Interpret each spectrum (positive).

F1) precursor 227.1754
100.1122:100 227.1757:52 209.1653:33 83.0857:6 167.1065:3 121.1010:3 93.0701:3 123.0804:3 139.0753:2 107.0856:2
Composition C12H23N2O2+; not identified further. RT 2 s.
Peak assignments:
83.0857 C6H11+
100.1122 C6H14N+
209.1653 C12H21N2O+ (H2O lost)
227.1757 C12H23N2O2+ precursor

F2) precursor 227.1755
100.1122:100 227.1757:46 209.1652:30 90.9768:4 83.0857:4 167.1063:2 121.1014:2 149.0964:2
Composition C12H23N2O2+; not identified further. RT 73 s.
Peak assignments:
100.1122 C6H14N+
209.1652 C12H21N2O+ (H2O lost)
227.1757 C12H23N2O2+ precursor

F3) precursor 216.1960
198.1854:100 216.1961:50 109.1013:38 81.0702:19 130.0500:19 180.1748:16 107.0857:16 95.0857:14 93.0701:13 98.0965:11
Ion C12H26NO2+, likely [M+H]+ of C12H25NO2; structure open. RT 175 s.
Peak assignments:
81.0702 C6H9+
93.0701 C7H9+
95.0857 C7H11+
98.0965 C6H12N+
107.0857 C8H11+
109.1013 C8H13+
180.1748 C12H22N+ (2 H2O lost)
198.1854 C12H24NO+ (H2O lost)
216.1961 C12H26NO2+ precursor

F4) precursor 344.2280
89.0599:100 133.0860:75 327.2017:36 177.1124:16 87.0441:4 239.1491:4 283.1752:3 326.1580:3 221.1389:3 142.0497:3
C14H30O8, seen as [M+NH4]+; assigned to heptaethylene glycol, OCCOCCOCCOCCOCCOCCOCCO. Class: Organooxygen compounds. RT 190 s.
Possible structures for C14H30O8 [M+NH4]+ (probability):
heptaethylene glycol, OCCOCCOCCOCCOCCOCCOCCO 0.95
not listed 0.05
Peak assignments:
87.0441 C4H7O2+
89.0599 C4H9O2+ from *CCOCCO
133.0860 C6H13O3+ from *CCOCCOCCO
177.1124 C8H17O4+ from *CCOCCOCCOCCO
327.2017 C14H31O8+ (NH3 lost)

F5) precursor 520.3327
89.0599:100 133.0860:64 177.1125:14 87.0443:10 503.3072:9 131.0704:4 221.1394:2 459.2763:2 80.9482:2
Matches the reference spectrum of undecaethylene glycol. Formula C22H46O12, ion [M+NH4]+, structure C(COCCO)OCCOCCOCCOCCOCCOCCOCCOCCOCCO. RT 247 s.
Peak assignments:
87.0443 C4H7O2+
89.0599 C4H9O2+ from *CCOCCO
131.0704 C6H11O3+
133.0860 C6H13O3+ from *CCOCCOCCO
177.1125 C8H17O4+ from *CCOCCOCCOCCO
221.1394 C10H21O5+ from *CCOCCOCCOCCOCCO
503.3072 C22H47O12+ (NH3 lost)

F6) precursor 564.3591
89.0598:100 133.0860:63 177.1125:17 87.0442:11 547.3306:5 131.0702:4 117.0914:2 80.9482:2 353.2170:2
Putatively dodecaethylene glycol (C24H50O13, [M+NH4]+): OCCOCCOCCOCCOCCOCCOCCOCCOCCOCCOCCOCCO. Compound class: Organic oxygen compounds / Organooxygen compounds. RT 257 s.
Peak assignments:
87.0442 C4H7O2+
89.0598 C4H9O2+ from *CCOCCO
117.0914 C6H13O2+
131.0702 C6H11O3+
133.0860 C6H13O3+ from *CCOCCOCCO
177.1125 C8H17O4+ from *CCOCCOCCOCCO

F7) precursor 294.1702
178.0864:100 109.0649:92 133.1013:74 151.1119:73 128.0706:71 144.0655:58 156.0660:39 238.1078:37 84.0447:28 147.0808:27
Composition C16H24NO4+; not identified further. RT 297 s.
Peak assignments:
84.0447 C4H6NO+
109.0649 C7H9O+
128.0706 C6H10NO2+
133.1013 C10H13+
144.0655 C6H10NO3+
147.0808 C10H11O+
151.1119 C10H15O+
156.0660 C7H10NO3+
178.0864 C10H12NO2+
238.1078 C12H16NO4+ (C4H8 lost)

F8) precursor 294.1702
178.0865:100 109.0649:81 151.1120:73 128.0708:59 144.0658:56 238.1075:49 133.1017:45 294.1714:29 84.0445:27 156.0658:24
Composition C16H24NO4+; not identified further. RT 350 s.
Peak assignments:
84.0445 C4H6NO+
109.0649 C7H9O+
128.0708 C6H10NO2+
133.1017 C10H13+
144.0658 C6H10NO3+
151.1120 C10H15O+
156.0658 C7H10NO3+
178.0865 C10H12NO2+
238.1075 C12H16NO4+ (C4H8 lost)
294.1714 C16H24NO4+ precursor

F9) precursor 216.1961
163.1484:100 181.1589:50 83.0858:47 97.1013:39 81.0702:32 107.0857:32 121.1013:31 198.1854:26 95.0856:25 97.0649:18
Composition C12H26NO2+; not identified further. RT 398 s.
Peak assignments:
81.0702 C6H9+
83.0858 C6H11+
95.0856 C7H11+
97.0649 C6H9O+
97.1013 C7H13+
107.0857 C8H11+
121.1013 C9H13+ (C3H13NO2 lost)
163.1484 C12H19+ (2 H2O + NH3 lost)
181.1589 C12H21O+ (H2O + NH3 lost)
198.1854 C12H24NO+ (H2O lost)

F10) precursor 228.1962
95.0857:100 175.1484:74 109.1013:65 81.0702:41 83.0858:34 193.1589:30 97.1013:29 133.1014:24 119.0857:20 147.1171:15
Composition C13H26NO2+; not identified further. Class: Fatty Acyls. RT 551 s.
Peak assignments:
81.0702 C6H9+
83.0858 C6H11+
95.0857 C7H11+
97.1013 C7H13+
109.1013 C8H13+
119.0857 C9H11+
133.1014 C10H13+ (C3H13NO2 lost)
147.1171 C11H15+ (C2H11NO2 lost)
175.1484 C13H19+ (2 H2O + NH3 lost)
193.1589 C13H21O+ (H2O + NH3 lost)

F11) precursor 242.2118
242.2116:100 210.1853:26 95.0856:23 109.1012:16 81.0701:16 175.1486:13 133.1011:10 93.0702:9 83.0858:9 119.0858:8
Composition C14H28NO2+; not identified further. RT 552 s.
Peak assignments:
81.0701 C6H9+
83.0858 C6H11+
93.0702 C7H9+
95.0856 C7H11+
109.1012 C8H13+
119.0858 C9H11+
133.1011 C10H13+
175.1486 C13H19+ (CH9NO2 lost)
210.1853 C13H24NO+ (CH4O lost)
242.2116 C14H28NO2+ precursor

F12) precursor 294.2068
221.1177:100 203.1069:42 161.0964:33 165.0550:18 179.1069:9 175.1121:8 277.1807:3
Composition C17H28NO3+; not identified further. RT 615 s.
Peak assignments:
161.0964 C11H13O+
165.0550 C9H9O3+
175.1121 C12H15O+
179.1069 C11H15O2+
221.1177 C13H17O3+ (C4H11N lost)

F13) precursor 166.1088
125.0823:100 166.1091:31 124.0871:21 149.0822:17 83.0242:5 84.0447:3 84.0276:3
Composition C7H12N5+; not identified further. RT 705 s.
Peak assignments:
124.0871 C6H10N3+ (CH2N2 lost)
125.0823 C5H9N4+ (C2H3N lost)
149.0822 C7H9N4+ (NH3 lost)
166.1091 C7H12N5+ precursor

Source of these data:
Instrument: Q Exactive
This injection: material: L-NGG; method: Q Exactive LC-MS; run type: standard
Data set: 220420 PlumesBlooms EnvMetabOrbi
